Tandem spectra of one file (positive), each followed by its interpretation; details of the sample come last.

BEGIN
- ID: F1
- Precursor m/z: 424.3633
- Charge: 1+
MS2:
57.0695/44 C4H9+
71.0854/78 C5H11+
85.1013/65 C6H13+
88.1121/60
89.0600/65
95.0857/55 C7H11+
113.0597/46 C6H9O2+
133.0860/100
137.0967/40 C9H13O+
177.1123/46
END
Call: The ion is C22H50NO6+. Likely class: Organooxygen compounds. tR 2.9 min. Collision energy 30.

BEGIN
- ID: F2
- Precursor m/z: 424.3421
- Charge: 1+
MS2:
55.0543/3
60.0807/12 C3H10N+
69.0698/5 C5H9+
83.0854/6 C6H11+
85.0283/83 C4H5O2+
95.0854/3
97.1012/5 C7H13+
135.1175/4 C10H15+
144.1018/5 C7H14NO2+
424.3421/100 C25H46NO4+ precursor
END
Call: The ion is C25H46NO4+. Likely class: Fatty Acyls. tR 2.4 min. Collision energy 30.

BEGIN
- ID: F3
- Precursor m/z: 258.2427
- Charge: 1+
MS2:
50.9771/6
62.0600/100 C2H8NO+
111.0440/7
113.0594/7 C6H9O2+
123.1167/8 C9H15+
129.0547/8
227.9468/7
241.2164/21 C15H29O2+ loss of NH3
258.2421/21 C15H32NO2+ precursor
END
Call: Fragments are those of a N-acylethanolamine. Mass fits NAE 13:0, C15H31NO2, as [M+H]+. tR 2.2 min. Collision energy 30.

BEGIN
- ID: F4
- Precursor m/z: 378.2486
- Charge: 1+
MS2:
55.0542/39 C4H7+
57.0335/75 C3H5O+
85.0647/43 C5H9O+
87.0436/48 C4H7O2+
97.0646/100 C6H9O+
99.0439/64 C5H7O2+
100.1120/40
111.0803/49 C7H11O+
113.0597/50 C6H9O2+
123.0806/53 C8H11O+
END
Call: The ion is C18H36NO7+. tR 2.0 min. Collision energy 30.

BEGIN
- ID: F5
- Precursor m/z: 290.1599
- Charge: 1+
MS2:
60.0443/18
101.0596/23 C5H9O2+
111.0437/12 C6H7O2+
127.0752/33 C7H11O2+
139.1114/15 C9H15O+
167.1066/20 C10H15O2+
169.0858/100 C9H13O3+
185.1170/18 C10H17O3+
227.1275/33 C12H19O4+ loss of CH5NO2
271.2823/32
END
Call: The ion is C13H24NO6+. tR 2.4 min. Collision energy 30.

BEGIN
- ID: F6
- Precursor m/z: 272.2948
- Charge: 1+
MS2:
109.0645/6
111.0437/11
167.1073/20
209.1178/7
254.2843/100 C17H36N+ loss of H2O
255.1227/7
272.2949/17 C17H38NO+ precursor
END
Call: C17H38NO+; most likely C17H37NO as [M+H]+. No structure assigned. tR 2.4 min. Collision energy 30.

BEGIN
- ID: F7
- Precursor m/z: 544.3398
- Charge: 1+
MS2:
86.0962/5 C5H12N+
104.1068/45 C5H14NO+
124.9995/2
184.0733/100 C5H15NO4P+
526.3286/6 C28H49NO6P+ loss of H2O
544.3392/13 C28H51NO7P+ precursor
END
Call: Fragments are those of a lysophosphatidylcholine. Mass fits LPC 20:4, C28H50NO7P, as [M+H]+. tR 2.2 min. Collision energy 30.

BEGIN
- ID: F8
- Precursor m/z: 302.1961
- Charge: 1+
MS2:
99.0438/79 C5H7O2+
113.0599/100 C6H9O2+
278.8371/73
END
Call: The ion is C15H28NO5+. tR 2.2 min. Collision energy 30.

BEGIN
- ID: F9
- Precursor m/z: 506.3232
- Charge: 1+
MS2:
86.0964/5 C5H12N+
88.1117/6 C5H14N+
97.0646/5 C6H9O+
104.1068/57 C5H14NO+
109.1008/4
184.0732/100 C5H15NO4P+
258.1123/4 C15H16NO3+
324.1543/3
488.3168/9
506.3243/19 C25H49NO7P+ precursor
END
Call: lysophosphatidylcholine; LPC 17:2; C25H48NO7P; [M+H]+. The chain is known only by its carbons and double bonds. tR 2.0 min. Collision energy 30.

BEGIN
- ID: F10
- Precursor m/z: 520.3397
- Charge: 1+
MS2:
86.0963/6 C5H12N+
104.1069/66 C5H14NO+
184.0733/100 C5H15NO4P+
258.1100/3
337.2735/2
502.3292/9 C26H49NO6P+ loss of H2O
520.3393/21 C26H51NO7P+ precursor
END
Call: Lipid: LPC 18:2 (C26H50NO7P, [M+H]+). tR 2.5 min. Collision energy 30.

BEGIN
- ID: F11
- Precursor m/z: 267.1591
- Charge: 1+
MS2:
81.1164/63
83.0861/71 C6H11+
109.1010/71 C8H13+
123.0804/95 C8H11O+
169.0863/100 C9H13O3+ loss of C6H10O
193.9399/63
END
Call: The ion is C15H23O4+. tR 2.5 min. Collision energy 30.

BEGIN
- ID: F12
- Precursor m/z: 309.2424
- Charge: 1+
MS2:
123.0808/73 C8H11O+
123.1159/100 C9H15+
137.1326/95 C10H17+
139.1116/66 C9H15O+
155.1437/55 C10H19O+
END
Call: The ion is C19H33O3+. tR 2.5 min. Collision energy 30.

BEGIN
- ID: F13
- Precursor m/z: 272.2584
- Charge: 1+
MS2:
62.0600/100 C2H8NO+
71.0859/7 C5H11+
111.0441/22
111.1158/7 C8H15+
128.8486/7
167.1075/26
209.1182/8
255.1245/17
255.2328/12
272.2592/19 C16H34NO2+ precursor
END
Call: Level 3: NAE 14:0 | C16H33NO2 | [M+H]+. tR 2.9 min. Collision energy 30.

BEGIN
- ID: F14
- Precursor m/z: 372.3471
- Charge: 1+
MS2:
88.1121/100
109.1003/30 C8H13+
111.8485/27
127.9695/27
END
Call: The ion is C22H46NO3+. tR 2.7 min. Collision energy 30.

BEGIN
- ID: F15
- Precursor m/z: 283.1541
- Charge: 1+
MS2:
95.0851/70 C7H11+
104.9923/94
109.1008/100 C8H13+
END
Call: The ion is C15H23O5+. tR 2.9 min. Collision energy 30.

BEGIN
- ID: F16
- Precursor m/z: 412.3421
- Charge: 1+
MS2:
57.0698/2
60.0807/10 C3H10N+
85.0283/70 C4H5O2+
88.1119/2
95.0852/2
135.1166/2
144.1016/4 C7H14NO2+
251.2368/3
353.2682/4 C21H37O4+ loss of C3H9N
412.3420/100 C24H46NO4+ precursor
END
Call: CAR 17:1, C24H45NO4, [M+H]+; acylcarnitine by its class-specific fragments. tR 2.7 min. Collision energy 30.

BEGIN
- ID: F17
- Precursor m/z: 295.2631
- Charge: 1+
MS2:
109.1011/72 C8H13+
123.0803/34 C8H11O+
123.1168/100 C9H15+
127.1122/29 C8H15O+
137.0963/25 C9H13O+
216.1427/29
245.1412/24
295.2622/28 C19H35O2+ precursor
END
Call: The ion is C19H35O2+. tR 2.3 min. Collision energy 30.

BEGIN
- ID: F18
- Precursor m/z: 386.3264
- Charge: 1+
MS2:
60.0806/14 C3H10N+
85.0283/80 C4H5O2+
88.1119/7 C5H14N+
111.1167/4 C8H15+
117.9928/3
327.2535/13
331.1312/4
386.3263/100 C22H44NO4+ precursor
END
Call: Fragments are those of a acylcarnitine. Mass fits CAR 15:0, C22H43NO4, as [M+H]+. The spectrum gives chain length, not branching or attachment site. tR 2.2 min. Collision energy 30.

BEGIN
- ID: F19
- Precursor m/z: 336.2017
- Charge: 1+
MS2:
101.0590/100 C5H9O2+
115.0750/51 C6H11O2+
123.0806/86 C8H11O+
249.0218/39
END
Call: The ion is C15H30NO7+. tR 2.2 min. Collision energy 30.

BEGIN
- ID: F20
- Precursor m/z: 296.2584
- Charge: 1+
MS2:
62.0600/100 C2H8NO+
81.0696/9 C6H9+
95.0857/9 C7H11+
109.1011/12 C8H13+
121.1013/5 C9H13+
133.1017/6 C10H13+
279.2325/10
296.2577/15 C18H34NO2+ precursor
END
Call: [M+H]+ of NAE 16:2, C18H33NO2 (rule-based lipid annotation). tR 2.5 min. Collision energy 30.

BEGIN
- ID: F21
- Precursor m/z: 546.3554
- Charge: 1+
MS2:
86.0962/7 C5H12N+
104.1068/68 C5H14NO+
184.0732/100 C5H15NO4P+
258.1099/2
528.3445/8 C28H51NO6P+ loss of H2O
546.3547/20 C28H53NO7P+ precursor
END
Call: Lipid: LPC 20:3 (C28H52NO7P, [M+H]+). tR 2.9 min. Collision energy 30.

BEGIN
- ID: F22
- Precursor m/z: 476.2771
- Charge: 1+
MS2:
81.0698/11 C6H9+
93.0697/11 C7H9+
95.0856/14 C7H11+
109.1007/8 C8H13+
121.1006/14 C9H13+
123.1169/10 C9H15+
163.1481/12 C12H19+
243.2108/10 C18H27+
258.0850/8
335.2576/100 C21H35O3+
END
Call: Level 3: LPE 18:3 | C23H42NO7P | [M+H]+. tR 2.0 min. Collision energy 30.

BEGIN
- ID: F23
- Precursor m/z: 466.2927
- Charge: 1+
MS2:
69.0699/3
81.0699/3
83.0854/2
95.0855/3
97.1011/3
109.1011/3
135.1169/2
325.2736/100 C20H37O3+
326.2786/5
END
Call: Fragments are those of a lysophosphatidylethanolamine. Mass fits LPE 17:1, C22H44NO7P, as [M+H]+. Double-bond position and branching are not determined. tR 2.8 min. Collision energy 30.

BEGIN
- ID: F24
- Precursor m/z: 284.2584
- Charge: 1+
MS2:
62.0600/100 C2H8NO+
69.0698/4 C5H9+
83.0854/4
109.1012/3
121.1008/4
135.1167/4 C10H15+
205.1952/5 C15H25+ loss of C2H9NO2
266.2478/5 C17H32NO+ loss of H2O
267.2314/10 C17H31O2+ loss of NH3
284.2585/36 C17H34NO2+ precursor
END
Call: N-acylethanolamine; NAE 15:1; C17H33NO2; [M+H]+. tR 2.7 min. Collision energy 30.

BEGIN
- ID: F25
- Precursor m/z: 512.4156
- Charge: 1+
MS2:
57.0699/44 C4H9+
71.0853/54 C5H11+
85.1009/36 C6H13+
88.1120/42
89.0595/84 C4H9O2+
102.1279/31
133.0860/100 C6H13O3+
137.9666/26
177.1133/31
END
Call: The ion is C26H58NO8+. Likely class: Organooxygen compounds. tR 2.7 min. Collision energy 30.

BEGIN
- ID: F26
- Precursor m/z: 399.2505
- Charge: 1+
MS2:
55.0542/19 C4H7+
57.0698/52 C4H9+ (*CCCC)
57.9871/7
83.0855/28 C6H11+
98.9842/10 H4O4P+
101.0958/60 C6H13O+ (*CCOCCCC)
143.0108/15 C2H8O5P+
158.0962/7
199.0728/100 C6H16O5P+
299.1618/23 C12H28O6P+ (*OP(=O)(OCCOCCCC)OCCOCCCC)
END
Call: Best structure, with high confidence: Tri(butoxyethyl)phosphate, CCCCOCCOP(=O)(OCCOCCCC)OCCOCCCC (C18H39O7P, [M+H]+). Likely class: Organic phosphoric acids and derivatives. tR 2.2 min. Collision energy 30.
Candidates for C18H39O7P [M+H]+, with the chance of each: Tri(butoxyethyl)phosphate, CCCCOCCOP(=O)(OCCOCCCC)OCCOCCCC: 96% | none of these: 4%

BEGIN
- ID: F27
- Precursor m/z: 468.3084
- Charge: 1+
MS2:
86.0966/4
104.1068/67 C5H14NO+
184.0732/100 C5H15NO4P+
258.1128/2
285.2417/3
450.2976/8 C22H45NO6P+ loss of H2O
468.3090/25 C22H47NO7P+ precursor
END
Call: Level 3: LPC 14:0 | C22H46NO7P | [M+H]+. Branching and the place of the chain on the backbone are not determined. tR 2.0 min. Collision energy 30.

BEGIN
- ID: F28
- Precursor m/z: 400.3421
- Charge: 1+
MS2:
59.0602/4
60.0807/10 C3H10N+
85.0283/100 C4H5O2+
85.9616/3
88.1117/10 C5H14N+
174.9052/3
239.2359/4
283.2627/3
341.2683/18 C20H37O4+ loss of C3H9N
400.3421/99 C23H46NO4+ precursor
END
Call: Fragments are those of a acylcarnitine. Mass fits CAR 16:0, C23H45NO4, as [M+H]+. tR 2.9 min. Collision energy 30.

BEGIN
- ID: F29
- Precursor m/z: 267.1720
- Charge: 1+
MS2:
98.9840/100 H4O4P+
121.1007/2
123.0799/2
155.0466/15 C4H12O4P+
169.0865/2
181.1588/3
211.1109/2
END
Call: Best structure, with high confidence: Tributyl phosphate, CCCCOP(=O)(OCCCC)OCCCC (C12H27O4P, [M+H]+). Likely class: Organic phosphoric acids and derivatives. tR 2.0 min. Collision energy 30.
Candidates for C12H27O4P [M+H]+, with the chance of each: Tributyl phosphate, CCCCOP(=O)(OCCCC)OCCCC: 90% | none of these: 10%

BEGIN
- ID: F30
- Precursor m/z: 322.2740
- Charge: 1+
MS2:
62.0600/100 C2H8NO+
81.0697/11 C6H9+
93.0697/8 C7H9+
95.0854/14 C7H11+
111.0803/8 C7H11O+
121.1011/11 C9H13+
177.1635/8 C13H21+
243.2103/11 C18H27+ loss of C2H9NO2
261.2212/12 C18H29O+ loss of C2H7NO
322.2756/13 C20H36NO2+ precursor
END
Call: Fragments are those of a N-acylethanolamine. Mass fits NAE 18:3, C20H35NO2, as [M+H]+. tR 2.9 min. Collision energy 30.

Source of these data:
Organism or sample type: Caenorhabditis elegans
Instrument: Thermo Orbitrap ID-X Tribrid
Sample: method: positive mode lipidomics, C18; material: whole worms (day 1 adults); time: day 1 adult; medium: NGM plates with OP50, 51 mM NaCl; genotype: wild type; chromatography: Reversed phase; Thermo Accucore Vanquish C18+ UHPLC (100 x 2.1mm, 1.5um)
Data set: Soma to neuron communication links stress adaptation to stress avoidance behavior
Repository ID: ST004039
